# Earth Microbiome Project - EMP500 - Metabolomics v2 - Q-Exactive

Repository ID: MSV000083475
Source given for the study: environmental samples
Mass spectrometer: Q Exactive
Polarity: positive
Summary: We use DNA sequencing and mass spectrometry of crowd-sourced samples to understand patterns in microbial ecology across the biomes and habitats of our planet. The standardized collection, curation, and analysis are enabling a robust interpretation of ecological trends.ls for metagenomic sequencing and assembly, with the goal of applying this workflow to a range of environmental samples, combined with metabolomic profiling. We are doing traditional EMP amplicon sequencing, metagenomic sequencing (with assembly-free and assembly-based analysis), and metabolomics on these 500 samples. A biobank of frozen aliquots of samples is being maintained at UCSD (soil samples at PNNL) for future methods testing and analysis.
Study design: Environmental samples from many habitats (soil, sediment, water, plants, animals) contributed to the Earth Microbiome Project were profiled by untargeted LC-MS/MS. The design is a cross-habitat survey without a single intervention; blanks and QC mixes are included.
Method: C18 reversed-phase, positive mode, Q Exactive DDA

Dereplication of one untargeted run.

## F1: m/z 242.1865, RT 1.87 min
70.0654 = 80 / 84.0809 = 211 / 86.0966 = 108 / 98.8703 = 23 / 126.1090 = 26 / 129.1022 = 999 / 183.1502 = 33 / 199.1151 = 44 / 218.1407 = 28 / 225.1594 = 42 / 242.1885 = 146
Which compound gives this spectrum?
Composition C12H24N3O2+; not identified further. Class: Carboxylic acids and derivatives. Confidence 0.98.
Ranked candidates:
isoleucyl-lysine, CCC(C)C(N)C(=O)NC(CCCCN)C(=O)O as [M+H-H2O]+ (0.06)
3-(4-aminobutyl)-6-(2-methylpropyl)piperazine-2,5-dione, CC(C)CC1NC(=O)C(CCCCN)NC1=O as [M+H]+ (0.06)
not listed (0.88)
Assigned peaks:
242.1885 = precursor
225.1594 = C12H21N2O2+ (loss of NH3)
129.1022 = C6H13N2O+
86.0966 = C5H12N+
84.0809 = C5H10N+
70.0654 = C4H8N+

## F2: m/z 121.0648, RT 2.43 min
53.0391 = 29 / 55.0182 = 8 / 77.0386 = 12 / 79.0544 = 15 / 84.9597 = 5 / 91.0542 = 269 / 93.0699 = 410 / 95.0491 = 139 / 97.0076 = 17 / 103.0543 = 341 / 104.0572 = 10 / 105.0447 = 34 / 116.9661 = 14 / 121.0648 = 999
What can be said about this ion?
Composition C8H9O+; not identified further. Confidence 1.00.
Assigned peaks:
121.0648 = precursor
103.0543 = C8H7+ (loss of H2O)
95.0491 = C6H7O+ (loss of C2H2)
93.0699 = C7H9+ (loss of CO)
91.0542 = C7H7+ (loss of CH2O)
53.0391 = C4H5+ (loss of C4H4O)

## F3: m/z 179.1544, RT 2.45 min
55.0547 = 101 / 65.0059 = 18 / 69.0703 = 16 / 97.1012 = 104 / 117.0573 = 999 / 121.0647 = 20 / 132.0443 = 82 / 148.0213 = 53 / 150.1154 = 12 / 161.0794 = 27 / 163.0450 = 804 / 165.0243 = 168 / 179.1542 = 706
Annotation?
No annotation.

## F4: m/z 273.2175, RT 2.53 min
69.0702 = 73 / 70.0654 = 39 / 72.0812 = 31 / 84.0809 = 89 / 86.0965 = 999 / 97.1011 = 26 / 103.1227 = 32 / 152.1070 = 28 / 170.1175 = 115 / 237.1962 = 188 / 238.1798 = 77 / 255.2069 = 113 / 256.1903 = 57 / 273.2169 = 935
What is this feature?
C14H29N2O3+; most likely C14H28N2O3 as [M+H]+. No structure assigned. Class: Fatty Acyls. Confidence 0.99.
Ranked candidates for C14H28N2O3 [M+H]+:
NCCCCCNC(=O)CCCCCCCC(=O)O (in silico) (0.20)
not listed (0.80)
Assigned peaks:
273.2169 = precursor
256.1903 = C14H26NO3+ (loss of NH3)
255.2069 = C14H27N2O2+ (loss of H2O)
238.1798 = C14H24NO2+ (loss of H2O + NH3)
237.1962 = C14H25N2O+ (loss of 2 H2O)
170.1175 = C9H16NO2+
86.0965 = C5H12N+
84.0809 = C5H10N+
69.0702 = C5H9+

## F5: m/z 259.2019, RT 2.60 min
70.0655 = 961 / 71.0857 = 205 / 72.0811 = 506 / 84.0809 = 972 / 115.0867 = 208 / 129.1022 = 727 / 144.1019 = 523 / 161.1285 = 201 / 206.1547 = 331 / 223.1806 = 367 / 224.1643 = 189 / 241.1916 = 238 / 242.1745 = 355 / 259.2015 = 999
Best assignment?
C13H27N2O3+; most likely C13H26N2O3 as [M+H]+. No structure assigned. Confidence 0.82.
Assigned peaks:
259.2015 = precursor
242.1745 = C13H24NO3+ (loss of NH3)
241.1916 = C13H25N2O2+ (loss of H2O)
224.1643 = C13H22NO2+ (loss of H2O + NH3)
223.1806 = C13H23N2O+ (loss of 2 H2O)
206.1547 = C13H20NO+ (loss of 2 H2O + NH3)
161.1285 = C7H17N2O2+ (loss of C6H10O)
144.1019 = C7H14NO2+
129.1022 = C6H13N2O+
115.0867 = C5H11N2O+
84.0809 = C5H10N+
72.0811 = C4H10N+
71.0857 = C5H11+
70.0655 = C4H8N+

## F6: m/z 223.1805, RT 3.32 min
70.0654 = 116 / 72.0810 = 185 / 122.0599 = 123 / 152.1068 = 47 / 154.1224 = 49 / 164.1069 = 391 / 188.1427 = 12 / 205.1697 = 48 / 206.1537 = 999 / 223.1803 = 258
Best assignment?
Composition C13H23N2O+; not identified further. Confidence 0.99.
Assigned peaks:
223.1803 = precursor
206.1537 = C13H20NO+ (loss of NH3)
205.1697 = C13H21N2+ (loss of H2O)
164.1069 = C10H14NO+ (loss of C3H9N)
154.1224 = C9H16NO+ (loss of C4H7N)
152.1068 = C9H14NO+ (loss of C4H9N)
122.0599 = C7H8NO+
72.0810 = C4H10N+
70.0654 = C4H8N+

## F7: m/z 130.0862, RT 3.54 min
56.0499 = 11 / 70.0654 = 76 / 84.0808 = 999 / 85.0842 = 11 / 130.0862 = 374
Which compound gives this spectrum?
C6H12NO2+; most likely C6H11NO2 as [M+H]+. No structure assigned. Class: Carboxylic acids and derivatives. Confidence 0.97.
Assigned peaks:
130.0862 = precursor
84.0808 = C5H10N+ (loss of CH2O2)
70.0654 = C4H8N+ (loss of C2H4O2)

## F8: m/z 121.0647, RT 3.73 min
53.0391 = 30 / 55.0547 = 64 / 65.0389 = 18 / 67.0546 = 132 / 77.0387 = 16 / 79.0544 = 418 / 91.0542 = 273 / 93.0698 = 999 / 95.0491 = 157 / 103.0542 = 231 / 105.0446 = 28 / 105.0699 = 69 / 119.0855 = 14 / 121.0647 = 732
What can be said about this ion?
Composition C8H9O+; not identified further. Confidence 1.00.
Assigned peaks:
121.0647 = precursor
103.0542 = C8H7+ (loss of H2O)
95.0491 = C6H7O+ (loss of C2H2)
93.0698 = C7H9+ (loss of CO)
91.0542 = C7H7+ (loss of CH2O)
79.0544 = C6H7+ (loss of C2H2O)
67.0546 = C5H7+ (loss of C3H2O)
55.0547 = C4H7+ (loss of C4H2O)

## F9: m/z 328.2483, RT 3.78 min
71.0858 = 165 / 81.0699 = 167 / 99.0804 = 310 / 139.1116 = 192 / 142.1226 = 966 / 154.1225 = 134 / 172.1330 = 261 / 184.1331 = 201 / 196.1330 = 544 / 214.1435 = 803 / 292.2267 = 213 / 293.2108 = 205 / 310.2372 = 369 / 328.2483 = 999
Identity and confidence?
Composition C18H34NO4+; not identified further. Confidence 0.99.
Assigned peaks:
328.2483 = precursor
310.2372 = C18H32NO3+ (loss of H2O)
293.2108 = C18H29O3+ (loss of H2O + NH3)
292.2267 = C18H30NO2+ (loss of 2 H2O)
214.1435 = C11H20NO3+
196.1330 = C11H18NO2+
184.1331 = C10H18NO2+
172.1330 = C9H18NO2+
154.1225 = C9H16NO+
142.1226 = C8H16NO+
139.1116 = C9H15O+
99.0804 = C6H11O+
81.0699 = C6H9+
71.0858 = C5H11+

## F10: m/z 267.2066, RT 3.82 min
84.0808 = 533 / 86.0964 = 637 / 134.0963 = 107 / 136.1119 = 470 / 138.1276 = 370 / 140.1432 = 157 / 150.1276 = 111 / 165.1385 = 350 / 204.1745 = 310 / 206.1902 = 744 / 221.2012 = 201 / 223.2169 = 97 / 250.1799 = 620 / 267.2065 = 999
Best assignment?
C15H27N2O2+; most likely C15H26N2O2 as [M+H]+. No structure assigned. Confidence 0.82.
Assigned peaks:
267.2065 = precursor
250.1799 = C15H24NO2+ (loss of NH3)
223.2169 = C14H27N2+ (loss of CO2)
221.2012 = C14H25N2+ (loss of CH2O2)
206.1902 = C14H24N+ (loss of CH3NO2)
204.1745 = C14H22N+ (loss of CH5NO2)
165.1385 = C10H17N2+
150.1276 = C10H16N+
140.1432 = C9H18N+
138.1276 = C9H16N+
136.1119 = C9H14N+
134.0963 = C9H12N+
86.0964 = C5H12N+
84.0808 = C5H10N+

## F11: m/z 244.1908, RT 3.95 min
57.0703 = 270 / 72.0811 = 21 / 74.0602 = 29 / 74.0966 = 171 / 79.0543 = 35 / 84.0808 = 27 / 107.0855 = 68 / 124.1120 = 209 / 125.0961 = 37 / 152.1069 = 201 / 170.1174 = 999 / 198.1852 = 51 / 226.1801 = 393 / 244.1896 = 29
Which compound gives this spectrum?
Composition C13H26NO3+; not identified further. Class: Fatty Acyls. Confidence 1.00.
Assigned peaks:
244.1896 = precursor
226.1801 = C13H24NO2+ (loss of H2O)
198.1852 = C12H24NO+ (loss of CH2O2)
170.1174 = C9H16NO2+ (loss of C4H10O)
124.1120 = C8H14N+
107.0855 = C8H11+
74.0966 = C4H12N+
57.0703 = C4H9+

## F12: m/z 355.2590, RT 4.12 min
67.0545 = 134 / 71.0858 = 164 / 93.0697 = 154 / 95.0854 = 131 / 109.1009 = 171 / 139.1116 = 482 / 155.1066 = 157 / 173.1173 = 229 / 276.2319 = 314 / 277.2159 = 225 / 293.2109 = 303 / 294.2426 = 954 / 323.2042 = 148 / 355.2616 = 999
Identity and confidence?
Unknown.

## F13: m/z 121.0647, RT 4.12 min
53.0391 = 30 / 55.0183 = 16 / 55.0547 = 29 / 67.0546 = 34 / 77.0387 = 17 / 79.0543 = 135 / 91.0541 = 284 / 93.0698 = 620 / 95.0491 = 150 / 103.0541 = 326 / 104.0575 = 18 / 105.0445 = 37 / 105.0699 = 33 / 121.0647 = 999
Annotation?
Composition C8H9O+; not identified further. Confidence 1.00.
Assigned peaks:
121.0647 = precursor
103.0541 = C8H7+ (loss of H2O)
95.0491 = C6H7O+ (loss of C2H2)
93.0698 = C7H9+ (loss of CO)
91.0541 = C7H7+ (loss of CH2O)
79.0543 = C6H7+ (loss of C2H2O)
67.0546 = C5H7+ (loss of C3H2O)
55.0547 = C4H7+ (loss of C4H2O)
53.0391 = C4H5+ (loss of C4H4O)

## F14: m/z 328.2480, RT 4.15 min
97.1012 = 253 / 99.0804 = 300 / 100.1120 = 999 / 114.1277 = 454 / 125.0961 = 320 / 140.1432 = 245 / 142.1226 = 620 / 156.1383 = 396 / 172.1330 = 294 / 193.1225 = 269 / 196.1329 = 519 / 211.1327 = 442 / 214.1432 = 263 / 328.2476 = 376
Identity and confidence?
Composition C18H34NO4+; not identified further. Confidence 0.92.
Assigned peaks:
328.2476 = precursor
214.1432 = C11H20NO3+
211.1327 = C12H19O3+
196.1329 = C11H18NO2+
172.1330 = C9H18NO2+
156.1383 = C9H18NO+
142.1226 = C8H16NO+
140.1432 = C9H18N+
125.0961 = C8H13O+
114.1277 = C7H16N+
100.1120 = C6H14N+
99.0804 = C6H11O+
97.1012 = C7H13+

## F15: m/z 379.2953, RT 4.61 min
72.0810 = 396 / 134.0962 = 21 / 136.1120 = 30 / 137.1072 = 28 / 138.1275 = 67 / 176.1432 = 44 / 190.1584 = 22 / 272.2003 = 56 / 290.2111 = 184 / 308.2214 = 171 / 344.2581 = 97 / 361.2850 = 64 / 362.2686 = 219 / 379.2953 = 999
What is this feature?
C22H39N2O3+; most likely C22H38N2O3 as [M+H]+. No structure assigned. Confidence 0.70.
Assigned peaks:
379.2953 = precursor
362.2686 = C22H36NO3+ (loss of NH3)
361.2850 = C22H37N2O2+ (loss of H2O)
344.2581 = C22H34NO2+ (loss of H2O + NH3)
308.2214 = C18H30NO3+ (loss of C4H9N)
290.2111 = C18H28NO2+ (loss of C4H11NO)
190.1584 = C13H20N+
176.1432 = C12H18N+
138.1275 = C9H16N+
137.1072 = C8H13N2+
136.1120 = C9H14N+
134.0962 = C9H12N+
72.0810 = C4H10N+

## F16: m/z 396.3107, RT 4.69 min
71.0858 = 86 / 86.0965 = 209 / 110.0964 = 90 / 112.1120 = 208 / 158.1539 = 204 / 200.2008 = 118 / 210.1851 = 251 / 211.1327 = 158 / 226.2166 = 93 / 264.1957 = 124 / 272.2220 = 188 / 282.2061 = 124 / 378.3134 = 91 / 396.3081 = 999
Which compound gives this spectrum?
No annotation.

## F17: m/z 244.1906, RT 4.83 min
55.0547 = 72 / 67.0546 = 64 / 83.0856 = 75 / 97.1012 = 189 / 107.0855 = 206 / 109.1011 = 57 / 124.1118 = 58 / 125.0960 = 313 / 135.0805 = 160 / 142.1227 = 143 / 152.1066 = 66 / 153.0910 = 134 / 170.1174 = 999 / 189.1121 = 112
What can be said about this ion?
C13H26NO3+; most likely C13H25NO3 as [M+H]+. No structure assigned. Class: Fatty Acyls. Confidence 0.94.
Assigned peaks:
170.1174 = C9H16NO2+ (loss of C4H10O)
142.1227 = C8H16NO+
125.0960 = C8H13O+
124.1118 = C8H14N+
109.1011 = C8H13+
107.0855 = C8H11+
97.1012 = C7H13+
83.0856 = C6H11+
67.0546 = C5H7+
55.0547 = C4H7+

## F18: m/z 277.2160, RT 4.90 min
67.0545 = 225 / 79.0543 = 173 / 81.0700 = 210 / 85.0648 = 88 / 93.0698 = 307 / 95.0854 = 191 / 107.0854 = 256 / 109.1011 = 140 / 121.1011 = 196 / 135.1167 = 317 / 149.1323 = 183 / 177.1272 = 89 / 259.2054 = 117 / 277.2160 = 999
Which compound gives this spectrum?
Composition C18H29O2+; not identified further. Class: Fatty Acyls. Confidence 1.00.
Assigned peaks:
277.2160 = precursor
259.2054 = C18H27O+ (loss of H2O)
177.1272 = C12H17O+
149.1323 = C11H17+
135.1167 = C10H15+
109.1011 = C8H13+
107.0854 = C8H11+
95.0854 = C7H11+
93.0698 = C7H9+
85.0648 = C5H9O+
81.0700 = C6H9+
79.0543 = C6H7+
67.0545 = C5H7+

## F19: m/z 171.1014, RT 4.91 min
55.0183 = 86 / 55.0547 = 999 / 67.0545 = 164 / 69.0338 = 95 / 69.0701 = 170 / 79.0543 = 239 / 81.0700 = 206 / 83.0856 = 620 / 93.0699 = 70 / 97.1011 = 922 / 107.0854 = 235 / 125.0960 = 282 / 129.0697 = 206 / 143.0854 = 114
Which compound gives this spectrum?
Composition C9H15O3+; not identified further. Class: Lactones. Confidence 1.00.
Assigned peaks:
125.0960 = C8H13O+ (loss of CH2O2)
107.0854 = C8H11+ (loss of CH2O2 + H2O)
97.1011 = C7H13+ (loss of C2H2O3)
93.0699 = C7H9+ (loss of C2H6O3)
83.0856 = C6H11+ (loss of C3H4O3)
81.0700 = C6H9+ (loss of C3H6O3)
79.0543 = C6H7+ (loss of C3H8O3)
69.0701 = C5H9+
69.0338 = C4H5O+
67.0545 = C5H7+
55.0547 = C4H7+
55.0183 = C3H3O+

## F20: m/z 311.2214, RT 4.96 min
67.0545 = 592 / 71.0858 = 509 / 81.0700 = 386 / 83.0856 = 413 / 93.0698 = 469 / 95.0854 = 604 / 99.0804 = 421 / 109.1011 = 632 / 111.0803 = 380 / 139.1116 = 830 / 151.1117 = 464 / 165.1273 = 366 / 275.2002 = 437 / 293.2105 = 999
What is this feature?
Composition C18H31O4+; not identified further. Confidence 1.00.
Assigned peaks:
293.2105 = C18H29O3+ (loss of H2O)
275.2002 = C18H27O2+ (loss of 2 H2O)
165.1273 = C11H17O+
151.1117 = C10H15O+
139.1116 = C9H15O+
111.0803 = C7H11O+
109.1011 = C8H13+
99.0804 = C6H11O+
95.0854 = C7H11+
93.0698 = C7H9+
83.0856 = C6H11+
81.0700 = C6H9+
71.0858 = C5H11+
67.0545 = C5H7+
